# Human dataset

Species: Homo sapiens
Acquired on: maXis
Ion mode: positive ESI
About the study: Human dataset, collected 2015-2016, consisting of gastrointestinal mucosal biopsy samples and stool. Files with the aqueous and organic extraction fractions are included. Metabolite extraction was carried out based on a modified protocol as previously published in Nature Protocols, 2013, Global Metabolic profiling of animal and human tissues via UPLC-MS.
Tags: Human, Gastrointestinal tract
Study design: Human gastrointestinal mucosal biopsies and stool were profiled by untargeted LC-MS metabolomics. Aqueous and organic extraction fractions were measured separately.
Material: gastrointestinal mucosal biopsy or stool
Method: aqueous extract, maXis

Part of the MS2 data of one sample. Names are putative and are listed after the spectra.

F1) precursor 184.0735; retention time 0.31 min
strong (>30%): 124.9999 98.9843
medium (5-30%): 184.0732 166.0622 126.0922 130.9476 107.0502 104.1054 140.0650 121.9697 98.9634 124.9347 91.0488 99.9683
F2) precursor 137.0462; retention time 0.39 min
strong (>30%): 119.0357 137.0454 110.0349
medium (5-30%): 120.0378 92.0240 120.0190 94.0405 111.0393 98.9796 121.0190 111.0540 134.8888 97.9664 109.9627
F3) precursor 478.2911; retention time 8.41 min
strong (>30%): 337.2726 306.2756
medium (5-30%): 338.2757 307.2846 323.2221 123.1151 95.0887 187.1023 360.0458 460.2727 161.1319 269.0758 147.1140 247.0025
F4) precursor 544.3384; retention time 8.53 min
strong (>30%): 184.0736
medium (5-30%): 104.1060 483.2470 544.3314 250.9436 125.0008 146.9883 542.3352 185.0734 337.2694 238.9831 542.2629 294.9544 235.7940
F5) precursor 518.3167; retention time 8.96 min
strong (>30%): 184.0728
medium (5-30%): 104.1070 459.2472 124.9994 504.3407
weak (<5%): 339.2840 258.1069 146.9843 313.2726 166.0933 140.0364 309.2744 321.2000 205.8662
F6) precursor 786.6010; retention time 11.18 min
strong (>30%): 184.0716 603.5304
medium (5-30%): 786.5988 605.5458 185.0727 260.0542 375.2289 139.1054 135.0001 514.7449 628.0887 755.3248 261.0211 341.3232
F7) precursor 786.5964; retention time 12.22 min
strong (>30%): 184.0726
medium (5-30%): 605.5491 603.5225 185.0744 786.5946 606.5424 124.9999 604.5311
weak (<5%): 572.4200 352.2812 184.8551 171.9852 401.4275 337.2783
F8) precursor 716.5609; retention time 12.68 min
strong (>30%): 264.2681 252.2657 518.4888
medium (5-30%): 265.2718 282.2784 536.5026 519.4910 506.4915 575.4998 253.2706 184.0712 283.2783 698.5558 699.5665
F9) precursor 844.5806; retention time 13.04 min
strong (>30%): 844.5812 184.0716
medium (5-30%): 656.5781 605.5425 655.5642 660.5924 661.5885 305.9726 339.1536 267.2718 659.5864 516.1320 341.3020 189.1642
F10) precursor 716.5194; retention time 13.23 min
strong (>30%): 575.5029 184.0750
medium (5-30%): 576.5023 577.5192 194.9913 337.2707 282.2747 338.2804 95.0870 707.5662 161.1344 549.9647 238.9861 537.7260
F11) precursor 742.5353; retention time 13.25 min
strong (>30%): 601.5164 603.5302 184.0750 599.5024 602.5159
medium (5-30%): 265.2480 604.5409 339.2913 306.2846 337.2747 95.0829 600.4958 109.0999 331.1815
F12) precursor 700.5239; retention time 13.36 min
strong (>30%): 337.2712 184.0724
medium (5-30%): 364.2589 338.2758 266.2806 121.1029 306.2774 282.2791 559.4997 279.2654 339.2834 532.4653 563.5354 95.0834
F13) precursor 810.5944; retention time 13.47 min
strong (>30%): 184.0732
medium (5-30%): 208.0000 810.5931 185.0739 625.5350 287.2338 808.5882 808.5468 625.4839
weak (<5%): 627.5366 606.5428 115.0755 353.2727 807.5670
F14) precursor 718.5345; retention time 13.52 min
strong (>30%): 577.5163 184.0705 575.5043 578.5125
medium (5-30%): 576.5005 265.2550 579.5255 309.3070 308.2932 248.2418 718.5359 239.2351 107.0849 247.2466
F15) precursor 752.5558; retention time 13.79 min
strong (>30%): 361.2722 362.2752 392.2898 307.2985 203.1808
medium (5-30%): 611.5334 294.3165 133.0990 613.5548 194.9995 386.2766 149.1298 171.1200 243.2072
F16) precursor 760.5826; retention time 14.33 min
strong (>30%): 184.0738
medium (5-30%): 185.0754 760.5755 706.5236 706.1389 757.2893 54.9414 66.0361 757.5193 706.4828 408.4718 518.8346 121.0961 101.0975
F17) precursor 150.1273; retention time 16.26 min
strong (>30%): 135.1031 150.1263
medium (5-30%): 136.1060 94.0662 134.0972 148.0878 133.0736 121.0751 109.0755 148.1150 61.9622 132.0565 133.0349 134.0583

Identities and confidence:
F1 (184.0735): Composition C5H15NO4P+; not identified further. Likely class: Organic phosphoric acids and derivatives.
Annotated peaks: 184.0732 C5H15NO4P+ (precursor); 166.0622 C5H13NO3P+ (H2O lost); 124.9999 C2H6O4P+ (C3H9N lost); 104.1054 C5H14NO+ (HPO3 lost); 98.9843 H4O4P+ (C5H11N lost)
F2 (137.0462): Likely formula C5H4N4O ([M+H]+, ion C5H5N4O+).
Annotated peaks: 137.0454 C5H5N4O+ (precursor); 119.0357 C5H3N4+ (H2O lost); 110.0349 C4H4N3O+ (HCN lost); 94.0405 C4H4N3+ (HNCO lost); 92.0240 C4H2N3+ (CH3NO lost)
F3 (478.2911): [M+H]+ of LPE 18:2, C23H44NO7P (rule-based lipid annotation).
Annotated peaks: 337.2726 C21H37O3+ (C2H8NO4P lost); 323.2221 C19H31O4+ (C4H14NO3P lost); 269.0758 C9H18O7P+; 161.1319 C12H17+
F4 (544.3384): LPC 20:4, C28H50NO7P, [M+H]+; lysophosphatidylcholine by its class-specific fragments. The chain is known only by its carbons and double bonds.
Annotated peaks: 125.0008 C2H6O4P+; 104.1060 C5H14NO+
F5 (518.3167): Composition C24H50NNaO7P+; not identified further. Likely class: Glycerophospholipids. (p = 1.00).
Annotated peaks: 459.2472 C21H41NaO7P+ (C3H9N lost); 339.2840 C19H40NaO3+ (C5H10NO4P lost); 146.9843 C4H4O4P+; 104.1070 C5H14NO+
F6 (786.6010): Lipid: PC 36:2 (C44H84NO8P, [M+H]+). Only the total of carbons and double bonds is known.
Annotated peaks: 786.5988 C44H85NO8P+ (precursor); 605.5458 C39H73O4+ (C5H12NO4P lost); 603.5304 C39H71O4+ (C5H14NO4P lost); 184.0716 C5H15NO4P+
F7 (786.5964): Composition C44H85NO8P+; not identified further. Likely class: Glycerophospholipids. (p = 0.98).
Annotated peaks: 786.5946 C44H85NO8P+ (precursor); 606.5424 C38H72NO4+ (C6H13O4P lost); 605.5491 C39H73O4+ (C5H12NO4P lost); 604.5311 C38H70NO4+ (C6H15O4P lost); 352.2812 C21H38NO3+; 184.0726 C5H15NO4P+; 124.9999 C2H6O4P+
F8 (716.5609): Likely formula C40H77NO9 ([M+H]+, ion C40H78NO9+). Likely class: Sphingolipids.
Annotated peaks: 698.5558 C40H76NO8+ (H2O lost); 575.4998 C37H67O4+ (C3H11NO5 lost); 536.5026 C34H66NO3+ (C6H12O6 lost); 519.4910 C38H63+ (C2H15NO9 lost); 518.4888 C34H64NO2+ (C6H14O7 lost); 506.4915 C33H64NO2+; 282.2784 C18H36NO+; 264.2681 C18H34N+; 252.2657 C17H34N+
F9 (844.5806): Level 4: C49H83NO8P+.
Annotated peaks: 844.5812 C49H83NO8P+ (precursor); 661.5885 C46H77O2+ (C3H6NO6P lost); 660.5924 C42H78NO4+ (C7H5O4P lost); 655.5642 C43H75O4+ (C6H8NO4P lost); 341.3020 C21H41O3+; 339.1536 C14H28O7P+; 189.1642 C14H21+; 184.0716 C5H15NO4P+
F10 (716.5194): Composition C39H75NO8P+; not identified further. Likely class: Glycerophospholipids. (p = 0.98).
Annotated peaks: 577.5192 C37H69O4+ (C2H6NO4P lost); 575.5029 C37H67O4+ (C2H8NO4P lost); 337.2707 C21H37O3+; 184.0750 C12H10NO+
F11 (742.5353): Composition C41H77NO8P+; not identified further. Likely class: Glycerophospholipids. (p = 0.98).
Annotated peaks: 603.5302 C39H71O4+ (C2H6NO4P lost); 602.5159 C38H68NO4+ (C3H9O4P lost); 601.5164 C39H69O4+ (C2H8NO4P lost); 600.4958 C38H66NO4+ (C3H11O4P lost); 599.5024 C39H67O4+ (C2H10NO4P lost); 337.2747 C21H37O3+; 184.0750 C12H10NO+; 109.0999 C8H13+
F12 (700.5239): Composition C39H75NO7P+; not identified further. Likely class: Glycerophospholipids.
Annotated peaks: 563.5354 C37H71O3+ (C2H4NO4P lost); 364.2589 C18H39NO4P+; 337.2712 C21H37O3+; 306.2774 C20H36NO+; 282.2791 C18H36NO+; 279.2654 C19H35O+; 184.0724 C5H15NO4P+
F13 (810.5944): Lipid: PC 38:4 (C46H84NO8P, [M+H]+). Only the total of carbons and double bonds is known.
Annotated peaks: 627.5366 C41H71O4+ (C5H14NO4P lost); 606.5428 C38H72NO4+; 287.2338 C20H31O+; 208.0000 C5H7NO6P+; 184.0732 C5H15NO4P+
F14 (718.5345): Composition C39H77NO8P+; not identified further. Likely class: Glycerophospholipids.
Annotated peaks: 718.5359 C39H77NO8P+ (precursor); 578.5125 C36H68NO4+ (C3H9O4P lost); 577.5163 C37H69O4+ (C2H8NO4P lost); 575.5043 C37H67O4+ (C2H10NO4P lost); 308.2932 C20H38NO+; 239.2351 C16H31O+; 107.0849 C8H11+
F15 (752.5558): Composition C43H79NO7P+; not identified further. Likely class: Glycerophospholipids.
Annotated peaks: 613.5548 C41H73O3+ (C2H6NO4P lost); 392.2898 C20H43NO4P+; 361.2722 C23H37O3+; 307.2985 C21H39O+; 294.3165 C20H40N+
F16 (760.5826): Composition C42H83NO8P+; not identified further. Likely class: Glycerophospholipids. (p = 1.00)
F17 (150.1273): Composition C10H16N+; not identified further.
Annotated peaks: 150.1263 C10H16N+ (precursor); 134.0972 C9H12N+ (CH4 lost); 94.0662 C6H8N+ (C4H8 lost)
